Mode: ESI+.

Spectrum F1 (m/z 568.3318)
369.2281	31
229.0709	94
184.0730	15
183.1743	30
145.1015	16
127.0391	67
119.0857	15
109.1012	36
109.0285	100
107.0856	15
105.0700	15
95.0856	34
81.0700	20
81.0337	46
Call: Ion C26H50NO12+, likely [M+NH4]+ of C26H46O12; structure open. Likely class: Saccharolipids. Estimated probability 0.93. Observed at 597 s.
Peaks:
81.0337: C5H5O+
81.0700: C6H9+
95.0856: C7H11+
105.0700: C8H9+
107.0856: C8H11+
109.0285: C6H5O2+
109.1012: C8H13+
119.0857: C9H11+
127.0391: C6H7O3+
145.1015: C11H13+
183.1743: C12H23O+
184.0730: C9H12O4+•
229.0709: C10H13O6+

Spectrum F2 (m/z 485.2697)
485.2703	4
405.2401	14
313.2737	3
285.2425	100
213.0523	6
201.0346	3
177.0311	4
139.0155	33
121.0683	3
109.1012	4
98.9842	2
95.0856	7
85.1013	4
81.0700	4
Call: No annotation. Observed at 570 s.

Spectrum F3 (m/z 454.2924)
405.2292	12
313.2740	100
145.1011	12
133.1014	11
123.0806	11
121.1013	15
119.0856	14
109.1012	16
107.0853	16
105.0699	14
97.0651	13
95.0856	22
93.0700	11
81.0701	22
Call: Level 3: LPE 16:0 | C21H44NO7P | [M+H]+. Observed at 601 s.
Peaks:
81.0701: C6H9+
93.0700: C7H9+
95.0856: C7H11+
97.0651: C6H9O+
105.0699: C8H9+
107.0853: C8H11+
109.1012: C8H13+
119.0856: C9H11+
121.1013: C9H13+
123.0806: C8H11O+
133.1014: C10H13+
145.1011: C11H13+
313.2740: C19H37O3+

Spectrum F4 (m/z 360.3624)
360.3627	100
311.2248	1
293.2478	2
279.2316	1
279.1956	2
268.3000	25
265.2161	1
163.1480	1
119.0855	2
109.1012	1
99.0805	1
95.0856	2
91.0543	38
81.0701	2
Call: Cetalkonium, CCCCCCCCCCCCCCCC[N+](C)(C)Cc1ccccc1 or a close isomer (C25H46N, [M]+). Likely class: Benzene and substituted derivatives. Estimated probability 0.93. Observed at 633 s.
Candidates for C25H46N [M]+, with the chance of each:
Cetalkonium, CCCCCCCCCCCCCCCC[N+](C)(C)Cc1ccccc1 0.93
other 0.07
Peaks:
81.0701: C6H9+
91.0543: C7H7+
95.0856: C7H11+
119.0855: C9H11+
268.3000: C18H38N+ loss of C7H8
360.3627: C25H46N+ (precursor)

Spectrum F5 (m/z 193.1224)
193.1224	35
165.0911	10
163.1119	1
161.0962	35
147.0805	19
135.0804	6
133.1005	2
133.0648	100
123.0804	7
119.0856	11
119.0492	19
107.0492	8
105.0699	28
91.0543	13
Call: Ion formula C12H17O2+; adduct and structure open. Estimated probability 1.00. Observed at 574 s.
Peaks:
91.0543: C7H7+
105.0699: C8H9+ loss of C4H8O2
107.0492: C7H7O+ loss of C5H10O
119.0492: C8H7O+ loss of C4H10O
119.0856: C9H11+ loss of C3H6O2
123.0804: C8H11O+ loss of C4H6O
133.0648: C9H9O+ loss of C3H8O
135.0804: C9H11O+ loss of C3H6O
147.0805: C10H11O+ loss of C2H6O
161.0962: C11H13O+ loss of CH4O
165.0911: C10H13O2+ loss of C2H4
193.1224: C12H17O2+ (precursor)

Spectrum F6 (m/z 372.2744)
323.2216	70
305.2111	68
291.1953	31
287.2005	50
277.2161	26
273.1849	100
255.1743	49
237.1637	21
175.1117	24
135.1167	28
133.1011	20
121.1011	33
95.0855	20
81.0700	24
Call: Ion C20H38NO5+, likely [M+NH4]+ of C20H34O5; structure open. Estimated probability 0.99. Observed at 629 s.
Peaks:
81.0700: C6H9+
95.0855: C7H11+
121.1011: C9H13+
133.1011: C10H13+
135.1167: C10H15+
175.1117: C12H15O+
255.1743: C18H23O+
273.1849: C18H25O2+ loss of C2H13NO3
277.2161: C18H29O2+ loss of C2H9NO3
287.2005: C19H27O2+ loss of CH11NO3
291.1953: C18H27O3+ loss of C2H11NO2
305.2111: C19H29O3+ loss of CH9NO2
323.2216: C19H31O4+ loss of CH7NO

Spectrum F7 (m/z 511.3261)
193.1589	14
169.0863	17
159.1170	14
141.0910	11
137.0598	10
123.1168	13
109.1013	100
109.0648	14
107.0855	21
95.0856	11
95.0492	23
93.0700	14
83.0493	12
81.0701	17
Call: Ion C28H47O8+, likely [M+H]+ of C28H46O8; structure open. Estimated probability 0.93. Observed at 606 s.
Peaks:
81.0701: C6H9+
83.0493: C5H7O+
93.0700: C7H9+
95.0492: C6H7O+
95.0856: C7H11+
107.0855: C8H11+
109.0648: C7H9O+
109.1013: C8H13+
123.1168: C9H15+
137.0598: C8H9O2+
141.0910: C8H13O2+
159.1170: C12H15+
169.0863: C9H13O3+
193.1589: C13H21O+

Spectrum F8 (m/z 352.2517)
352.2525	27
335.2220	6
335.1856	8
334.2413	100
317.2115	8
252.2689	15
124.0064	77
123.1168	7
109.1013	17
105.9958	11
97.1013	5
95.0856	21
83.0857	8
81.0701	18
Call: Ion formula C17H38NO4S+; adduct and structure open. Likely class: Organic sulfonic acids and derivatives. Estimated probability 1.00. Observed at 577 s.
Peaks:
81.0701: C6H9+
83.0857: C6H11+
95.0856: C7H11+
97.1013: C7H13+
105.9958: C2H4NO2S+
109.1013: C8H13+
123.1168: C9H15+
124.0064: C2H6NO3S+
252.2689: C17H34N+ loss of H4O4S
334.2413: C17H36NO3S+ loss of H2O
352.2525: C17H38NO4S+ (precursor)

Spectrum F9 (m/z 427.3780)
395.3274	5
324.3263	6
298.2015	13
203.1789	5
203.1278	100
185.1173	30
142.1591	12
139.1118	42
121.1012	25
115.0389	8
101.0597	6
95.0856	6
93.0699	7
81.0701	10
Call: Ion C26H51O4+, likely [M+H]+ of C26H50O4; structure open. Likely class: Fatty Acyls. Estimated probability 0.97. Observed at 635 s.
Candidates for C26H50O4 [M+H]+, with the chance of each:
bis (2ethylhexyl) sebacate, CCCCC(CC)COC(=O)CCCCCCCCC(=O)OCC(CC)CCCC 0.23
Dioctyl sebacate, CCCCCCCCOC(=O)CCCCCCCCC(=O)OCCCCCCCC 0.09
10-O-(2-ethylhexyl) 1-O-octyl decanedioate, CCCCCCCCOC(=O)CCCCCCCCC(=O)OCC(CC)CCCC 0.05
bis(6-methylheptyl) decanedioate, CC(C)CCCCCOC(=O)CCCCCCCCC(=O)OCCCCCC(C)C 0.04
other 0.59
Peaks:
81.0701: C6H9+
93.0699: C7H9+
95.0856: C7H11+
101.0597: C5H9O2+
115.0389: C5H7O3+
121.1012: C9H13+
139.1118: C9H15O+
185.1173: C10H17O3+
203.1278: C10H19O4+
203.1789: C15H23+

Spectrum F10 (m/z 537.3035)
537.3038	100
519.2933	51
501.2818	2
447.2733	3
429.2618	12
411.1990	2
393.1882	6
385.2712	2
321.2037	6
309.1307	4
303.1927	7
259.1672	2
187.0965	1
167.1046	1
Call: Ion C27H46NaO9+, likely [M+Na]+ of C27H46O9; structure open. Estimated probability 0.98. Observed at 572 s.
Peaks:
303.1927: C17H28NaO3+
309.1307: C14H22NaO6+
321.2037: C17H30NaO4+
385.2712: C23H38NaO3+
393.1882: C19H30NaO7+
429.2618: C24H38NaO5+
447.2733: C26H39O6+ loss of CH7NaO3
519.2933: C27H44NaO8+ loss of H2O
537.3038: C27H46NaO9+ (precursor)

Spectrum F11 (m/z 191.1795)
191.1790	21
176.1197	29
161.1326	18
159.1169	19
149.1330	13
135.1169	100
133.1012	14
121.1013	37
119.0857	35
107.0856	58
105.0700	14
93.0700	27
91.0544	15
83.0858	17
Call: Ion formula C14H23+; adduct and structure open. Estimated probability 1.00. Observed at 575 s.
Peaks:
83.0858: C6H11+
91.0544: C7H7+
93.0700: C7H9+ loss of C7H14
105.0700: C8H9+ loss of C6H14
107.0856: C8H11+ loss of C6H12
119.0857: C9H11+ loss of C5H12
121.1013: C9H13+ loss of C5H10
133.1012: C10H13+ loss of C4H10
135.1169: C10H15+ loss of C4H8
149.1330: C11H17+ loss of C3H6
161.1326: C12H17+ loss of C2H6
191.1790: C14H23+ (precursor)

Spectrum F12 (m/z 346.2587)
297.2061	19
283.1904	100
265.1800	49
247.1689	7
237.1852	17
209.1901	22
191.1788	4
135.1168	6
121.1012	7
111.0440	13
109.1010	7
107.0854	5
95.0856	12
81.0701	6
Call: Ion C18H36NO5+, likely [M+NH4]+ of C18H32O5; structure open. Estimated probability 0.98. Observed at 624 s.
Peaks:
81.0701: C6H9+
95.0856: C7H11+
107.0854: C8H11+
109.1010: C8H13+
111.0440: C6H7O2+
121.1012: C9H13+
135.1168: C10H15+
209.1901: C14H25O+
237.1852: C15H25O2+
247.1689: C16H23O2+ loss of C2H13NO3
265.1800: C16H25O3+ loss of C2H11NO2
283.1904: C16H27O4+ loss of C2H9NO
297.2061: C17H29O4+ loss of CH7NO

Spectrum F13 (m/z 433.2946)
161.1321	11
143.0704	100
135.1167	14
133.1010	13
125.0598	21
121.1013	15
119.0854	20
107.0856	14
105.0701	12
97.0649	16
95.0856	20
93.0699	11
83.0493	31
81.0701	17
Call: Ion formula C26H41O5+; adduct and structure open. Estimated probability 1.00. Observed at 621 s.
Peaks:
81.0701: C6H9+
83.0493: C5H7O+
93.0699: C7H9+
95.0856: C7H11+
97.0649: C6H9O+
105.0701: C8H9+
107.0856: C8H11+
119.0854: C9H11+
121.1013: C9H13+
125.0598: C7H9O2+
133.1010: C10H13+
135.1167: C10H15+
143.0704: C7H11O3+
161.1321: C12H17+

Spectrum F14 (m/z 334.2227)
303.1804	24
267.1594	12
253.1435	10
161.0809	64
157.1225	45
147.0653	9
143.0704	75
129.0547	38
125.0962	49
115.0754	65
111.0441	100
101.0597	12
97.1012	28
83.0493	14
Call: Ion C16H32NO6+, likely [M+NH4]+ of C16H28O6; structure open. Likely class: Fatty Acyls. Estimated probability 1.00. Observed at 590 s.
Peaks:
83.0493: C5H7O+
97.1012: C7H13+
101.0597: C5H9O2+
111.0441: C6H7O2+
115.0754: C6H11O2+
125.0962: C8H13O+
129.0547: C6H9O3+
143.0704: C7H11O3+
147.0653: C6H11O4+
157.1225: C9H17O2+
161.0809: C7H13O4+
253.1435: C14H21O4+ loss of C2H11NO2
267.1594: C15H23O4+ loss of CH9NO2
303.1804: C15H27O6+ loss of CH5N

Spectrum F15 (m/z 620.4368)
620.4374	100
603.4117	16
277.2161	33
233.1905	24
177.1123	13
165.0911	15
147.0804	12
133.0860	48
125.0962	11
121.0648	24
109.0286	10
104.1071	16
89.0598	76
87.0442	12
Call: Ion formula C32H62NO10+; adduct and structure open. Estimated probability 1.00. Observed at 615 s.
Peaks:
87.0442: C4H7O2+
89.0598: C4H9O2+
109.0286: C6H5O2+
121.0648: C8H9O+
125.0962: C8H13O+
133.0860: C6H13O3+
147.0804: C10H11O+
165.0911: C10H13O2+
177.1123: C8H17O4+
233.1905: C16H25O+
277.2161: C18H29O2+
603.4117: C32H59O10+ loss of NH3
620.4374: C32H62NO10+ (precursor)

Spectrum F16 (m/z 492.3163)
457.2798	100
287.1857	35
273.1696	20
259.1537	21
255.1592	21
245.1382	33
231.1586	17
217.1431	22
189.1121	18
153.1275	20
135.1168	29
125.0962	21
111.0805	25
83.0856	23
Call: Ion C24H46NO9+, likely [M+NH4]+ of C24H42O9; structure open. Estimated probability 0.94. Observed at 608 s.
Peaks:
83.0856: C6H11+
111.0805: C7H11O+
125.0962: C8H13O+
135.1168: C10H15+
153.1275: C10H17O+
189.1121: C9H17O4+
217.1431: C11H21O4+
231.1586: C12H23O4+
245.1382: C12H21O5+
255.1592: C14H23O4+
259.1537: C13H23O5+
273.1696: C14H25O5+
287.1857: C15H27O5+
457.2798: C24H41O8+ loss of H2O + NH3

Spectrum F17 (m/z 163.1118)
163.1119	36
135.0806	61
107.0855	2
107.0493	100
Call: Ion formula C11H15O+; adduct and structure open. Estimated probability 1.00. Observed at 594 s.
Candidates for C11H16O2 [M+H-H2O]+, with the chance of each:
1-(4-ethoxyphenyl)propan-1-ol, CCOc1ccc(C(O)CC)cc1 0.18
other 0.82
Peaks:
107.0493: C7H7O+ loss of C4H8
135.0806: C9H11O+ loss of C2H4
163.1119: C11H15O+ (precursor)

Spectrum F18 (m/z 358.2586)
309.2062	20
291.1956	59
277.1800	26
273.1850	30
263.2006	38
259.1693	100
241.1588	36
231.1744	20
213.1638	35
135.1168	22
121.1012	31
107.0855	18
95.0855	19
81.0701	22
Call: Ion formula C19H36NO5+; adduct and structure open. Estimated probability 1.00. Observed at 618 s.
Peaks:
81.0701: C6H9+
95.0855: C7H11+
107.0855: C8H11+
121.1012: C9H13+
135.1168: C10H15+
213.1638: C16H21+
231.1744: C16H23O+
241.1588: C17H21O+
259.1693: C17H23O2+ loss of C2H13NO3
263.2006: C17H27O2+ loss of C2H9NO3
273.1850: C18H25O2+ loss of CH11NO3
277.1800: C17H25O3+ loss of C2H11NO2
291.1956: C18H27O3+ loss of CH9NO2
309.2062: C18H29O4+ loss of CH7NO

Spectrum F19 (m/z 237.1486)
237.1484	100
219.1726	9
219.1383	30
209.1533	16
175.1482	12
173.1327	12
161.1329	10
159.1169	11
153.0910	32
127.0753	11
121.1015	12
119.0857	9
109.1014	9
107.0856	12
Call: Level 3: related to the [M+H]+ ion of Terrecyclic Acid, C=C1C(=O)CC2C3CCC(C(=O)O)C12CC3(C)C, with -C (-12.0000 Da). Ion C14H21O3+, neutral C14H20O3. The link is tentative. Observed at 593 s.
Peaks:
107.0856: C8H11+
109.1014: C8H13+
119.0857: C9H11+
121.1015: C9H13+
153.0910: C9H13O2+ loss of C5H8O
159.1169: C12H15+ loss of C2H6O3
161.1329: C12H17+ loss of C2H4O3
173.1327: C13H17+ loss of CH2O2 + H2O
175.1482: C13H19+ loss of CH2O3
209.1533: C13H21O2+ loss of CO
219.1383: C14H19O2+ loss of H2O
237.1484: C14H21O3+ (precursor)

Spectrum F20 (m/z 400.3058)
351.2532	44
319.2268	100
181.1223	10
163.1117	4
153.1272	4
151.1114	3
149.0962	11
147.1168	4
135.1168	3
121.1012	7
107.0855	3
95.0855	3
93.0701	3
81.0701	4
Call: Ion C22H42NO5+, likely [M+NH4]+ of C22H38O5; structure open. Estimated probability 0.98. Observed at 629 s.
Peaks:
121.1012: C9H13+
149.0962: C10H13O+
153.1272: C10H17O+
163.1117: C11H15O+
181.1223: C11H17O2+
319.2268: C20H31O3+ loss of C2H11NO2
351.2532: C21H35O4+ loss of CH7NO

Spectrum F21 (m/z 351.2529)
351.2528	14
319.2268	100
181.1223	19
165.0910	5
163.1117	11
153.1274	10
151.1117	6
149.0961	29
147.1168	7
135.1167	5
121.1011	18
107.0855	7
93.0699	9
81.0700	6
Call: Ion formula C21H35O4+; adduct and structure open. Estimated probability 1.00. Observed at 629 s.
Peaks:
81.0700: C6H9+
93.0699: C7H9+
107.0855: C8H11+
121.1011: C9H13+
135.1167: C10H15+
147.1168: C11H15+
149.0961: C10H13O+
151.1117: C10H15O+
153.1274: C10H17O+
163.1117: C11H15O+
165.0910: C10H13O2+
181.1223: C11H17O2+
319.2268: C20H31O3+ loss of CH4O
351.2528: C21H35O4+ (precursor)

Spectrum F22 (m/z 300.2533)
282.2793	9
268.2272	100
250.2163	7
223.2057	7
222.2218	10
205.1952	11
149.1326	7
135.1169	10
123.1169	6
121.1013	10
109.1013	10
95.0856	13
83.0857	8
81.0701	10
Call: Ion C17H34NO3+, likely [M+H]+ of C17H33NO3; structure open. Estimated probability 0.99. Observed at 607 s.
Peaks:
81.0701: C6H9+
83.0857: C6H11+
95.0856: C7H11+
109.1013: C8H13+
121.1013: C9H13+
123.1169: C9H15+
135.1169: C10H15+
149.1326: C11H17+
205.1952: C15H25+ loss of C2H9NO3
222.2218: C15H28N+ loss of C2H6O3
223.2057: C15H27O+ loss of C2H7NO2
250.2163: C16H28NO+ loss of CH6O2
268.2272: C16H30NO2+ loss of CH4O

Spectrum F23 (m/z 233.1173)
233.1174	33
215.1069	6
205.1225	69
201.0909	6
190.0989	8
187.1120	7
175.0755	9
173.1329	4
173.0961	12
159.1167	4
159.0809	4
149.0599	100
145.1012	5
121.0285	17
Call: Ion formula C14H17O3+; adduct and structure open. Likely class: Organooxygen compounds. Estimated probability 1.00. Observed at 575 s.
Peaks:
121.0285: C7H5O2+
145.1012: C11H13+ loss of C3H4O3
149.0599: C9H9O2+ loss of C5H8O
159.0809: C11H11O+ loss of C3H6O2
173.0961: C12H13O+ loss of C2H4O2
175.0755: C11H11O2+ loss of C3H6O
187.1120: C13H15O+ loss of CH2O2
201.0909: C13H13O2+ loss of CH4O
205.1225: C13H17O2+ loss of CO
215.1069: C14H15O2+ loss of H2O
233.1174: C14H17O3+ (precursor)

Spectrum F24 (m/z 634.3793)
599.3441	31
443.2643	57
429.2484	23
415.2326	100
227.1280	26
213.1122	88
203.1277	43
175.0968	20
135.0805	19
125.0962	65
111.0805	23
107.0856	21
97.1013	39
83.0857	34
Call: Ion C31H56NO12+, likely [M+NH4]+ of C31H52O12; structure open. Estimated probability 1.00. Observed at 617 s.
Peaks:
83.0857: C6H11+
97.1013: C7H13+
107.0856: C8H11+
111.0805: C7H11O+
125.0962: C8H13O+
135.0805: C9H11O+
175.0968: C8H15O4+
203.1277: C10H19O4+
213.1122: C11H17O4+
227.1280: C12H19O4+
415.2326: C21H35O8+
429.2484: C22H37O8+
443.2643: C23H39O8+
599.3441: C31H51O11+ loss of H2O + NH3

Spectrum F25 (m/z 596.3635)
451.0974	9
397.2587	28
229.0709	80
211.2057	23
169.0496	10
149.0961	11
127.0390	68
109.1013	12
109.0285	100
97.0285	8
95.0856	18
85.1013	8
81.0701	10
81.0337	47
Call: Ion C28H54NO12+, likely [M+NH4]+ of C28H50O12; structure open. Likely class: Saccharolipids. Estimated probability 0.98. Observed at 625 s.
Candidates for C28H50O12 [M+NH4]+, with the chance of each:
Ustilipid F3, CCCCCCCCCCCCCC(=O)OC1C(OC(C)=O)C(CO)OC(OCC(O)C(O)CO)C1OC(C)=O 0.07
CCCCCCCCCCCCCC(=O)OC1C(O)C(COC(C)=O)OC(OCC(O)C(O)CO)C1OC(C)=O (in silico) 0.03
other 0.90
Peaks:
81.0337: C5H5O+
81.0701: C6H9+
85.1013: C6H13+
95.0856: C7H11+
97.0285: C5H5O2+
109.0285: C6H5O2+
109.1013: C8H13+
127.0390: C6H7O3+
149.0961: C10H13O+
169.0496: C8H9O4+
211.2057: C14H27O+
229.0709: C10H13O6+

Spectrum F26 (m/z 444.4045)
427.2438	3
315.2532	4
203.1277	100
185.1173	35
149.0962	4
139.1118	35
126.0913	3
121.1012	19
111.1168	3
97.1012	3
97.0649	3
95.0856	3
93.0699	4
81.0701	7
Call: Ion C26H54NO4+, likely [M+NH4]+ of C26H50O4; structure open. Likely class: Fatty Acyls. Estimated probability 0.93. Observed at 627 s.
Candidates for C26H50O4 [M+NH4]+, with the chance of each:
bis (2ethylhexyl) sebacate, CCCCC(CC)COC(=O)CCCCCCCCC(=O)OCC(CC)CCCC 0.22
Dioctyl sebacate, CCCCCCCCOC(=O)CCCCCCCCC(=O)OCCCCCCCC 0.08
other 0.70
Peaks:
81.0701: C6H9+
121.1012: C9H13+
139.1118: C9H15O+
185.1173: C10H17O3+
203.1277: C10H19O4+

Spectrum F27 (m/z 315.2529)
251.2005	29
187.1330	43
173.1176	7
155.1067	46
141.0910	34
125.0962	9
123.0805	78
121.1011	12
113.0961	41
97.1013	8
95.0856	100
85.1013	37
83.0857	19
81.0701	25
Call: Ion C18H35O4+, likely [M+H]+ of C18H34O4; structure open. Estimated probability 0.83. Observed at 637 s.
Peaks:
81.0701: C6H9+
83.0857: C6H11+
85.1013: C6H13+
95.0856: C7H11+
97.1013: C7H13+
113.0961: C7H13O+
121.1011: C9H13+
123.0805: C8H11O+
125.0962: C8H13O+
141.0910: C8H13O2+
155.1067: C9H15O2+
173.1176: C9H17O3+
187.1330: C10H19O3+
251.2005: C16H27O2+ loss of C2H8O2

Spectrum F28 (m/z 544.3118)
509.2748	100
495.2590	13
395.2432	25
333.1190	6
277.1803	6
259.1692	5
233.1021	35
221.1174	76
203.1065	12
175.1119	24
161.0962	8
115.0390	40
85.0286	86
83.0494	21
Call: Ion C27H46NO10+, likely [M+NH4]+ of C27H42O10; structure open. Estimated probability 0.99. Observed at 580 s.
Peaks:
83.0494: C5H7O+
85.0286: C4H5O2+
115.0390: C5H7O3+
161.0962: C11H13O+
175.1119: C12H15O+
203.1065: C13H15O2+
221.1174: C13H17O3+
233.1021: C10H17O6+
259.1692: C17H23O2+
277.1803: C17H25O3+
333.1190: C14H21O9+
395.2432: C22H35O6+
495.2590: C26H39O9+ loss of CH7NO
509.2748: C27H41O9+ loss of H2O + NH3

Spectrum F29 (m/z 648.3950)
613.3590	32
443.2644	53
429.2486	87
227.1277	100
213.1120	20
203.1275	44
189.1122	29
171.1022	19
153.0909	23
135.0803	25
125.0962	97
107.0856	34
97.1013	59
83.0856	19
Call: Ion C32H58NO12+, likely [M+NH4]+ of C32H54O12; structure open. Estimated probability 0.95. Observed at 625 s.
Peaks:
83.0856: C6H11+
97.1013: C7H13+
107.0856: C8H11+
125.0962: C8H13O+
135.0803: C9H11O+
153.0909: C9H13O2+
171.1022: C9H15O3+
189.1122: C9H17O4+
203.1275: C10H19O4+
213.1120: C11H17O4+
227.1277: C12H19O4+
429.2486: C22H37O8+
443.2644: C23H39O8+
613.3590: C32H53O11+ loss of H2O + NH3

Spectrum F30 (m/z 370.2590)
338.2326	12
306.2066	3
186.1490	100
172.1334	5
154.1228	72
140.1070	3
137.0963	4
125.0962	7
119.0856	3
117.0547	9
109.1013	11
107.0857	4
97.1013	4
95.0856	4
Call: Ion formula C20H36NO5+; adduct and structure open. Estimated probability 0.99. Observed at 581 s.
Peaks:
95.0856: C7H11+
97.1013: C7H13+
107.0857: C8H11+
109.1013: C8H13+
117.0547: C5H9O3+
125.0962: C8H13O+
154.1228: C9H16NO+
172.1334: C9H18NO2+
186.1490: C10H20NO2+
338.2326: C19H32NO4+ loss of CH4O

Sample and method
Source given for the study: Ocean Environmental Samples
MS platform: Q Exactive
Method: Q Exactive LC-MS
Title: 220420 PlumesBlooms EnvMetabOrbi
